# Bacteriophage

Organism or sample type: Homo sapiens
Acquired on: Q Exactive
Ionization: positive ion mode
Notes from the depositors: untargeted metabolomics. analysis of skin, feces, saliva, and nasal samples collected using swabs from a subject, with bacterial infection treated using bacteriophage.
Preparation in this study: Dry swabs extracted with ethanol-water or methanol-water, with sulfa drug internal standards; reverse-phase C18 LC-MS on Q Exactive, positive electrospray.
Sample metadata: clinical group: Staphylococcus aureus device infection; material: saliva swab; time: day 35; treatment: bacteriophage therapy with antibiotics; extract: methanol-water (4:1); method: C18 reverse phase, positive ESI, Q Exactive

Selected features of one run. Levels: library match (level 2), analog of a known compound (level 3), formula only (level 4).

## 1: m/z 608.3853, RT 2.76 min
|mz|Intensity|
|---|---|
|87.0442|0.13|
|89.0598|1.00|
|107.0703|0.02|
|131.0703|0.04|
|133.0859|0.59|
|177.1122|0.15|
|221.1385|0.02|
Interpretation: Formula C26H54O14, ion [M+NH4]+. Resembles HO-PEG13-OH (C(COCCOCCOCCOCCOCCOCCOCCO)OCCOCCOCCOCCOCCO) but not peak for peak; possibly an isomer.
Fragment ions: 221.1385: C10H21O5+ | 177.1122: C8H17O4+ | 133.0859: C6H13O3+ | 89.0598: C4H9O2+ | 87.0442: C4H7O2+

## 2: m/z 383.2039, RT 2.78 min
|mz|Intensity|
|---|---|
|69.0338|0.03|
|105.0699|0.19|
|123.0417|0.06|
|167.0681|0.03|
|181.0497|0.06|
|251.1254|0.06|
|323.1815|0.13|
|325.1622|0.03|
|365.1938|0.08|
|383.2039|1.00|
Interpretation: Ion C18H32NaO7+, likely [M+Na]+ of C18H32O7; structure open.
Fragment ions: 383.2039: precursor | 365.1938: C18H30NaO6+ (H2O lost) | 325.1622: C15H26NaO6+ (C3H6O lost) | 251.1254: C12H20NaO4+ (C6H12O3 lost) | 181.0497: C9H9O4+ | 167.0681: C7H12NaO3+ | 123.0417: C5H8NaO2+ | 105.0699: C8H9+ | 69.0338: C4H5O+

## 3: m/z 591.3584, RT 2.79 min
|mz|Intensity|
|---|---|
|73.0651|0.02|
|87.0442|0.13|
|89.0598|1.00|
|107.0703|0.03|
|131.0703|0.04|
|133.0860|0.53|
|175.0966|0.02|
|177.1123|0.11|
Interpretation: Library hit: HO-PEG13-OH; C26H54O14; [M+H]+; OCCOCCOCCOCCOCCOCCOCCOCCOCCOCCOCCOCCOCCO.
Fragment ions: 177.1123: C8H17O4+ | 175.0966: C8H15O4+ | 133.0860: C6H13O3+ | 131.0703: C6H11O3+ | 89.0598: C4H9O2+ | 87.0442: C4H7O2+
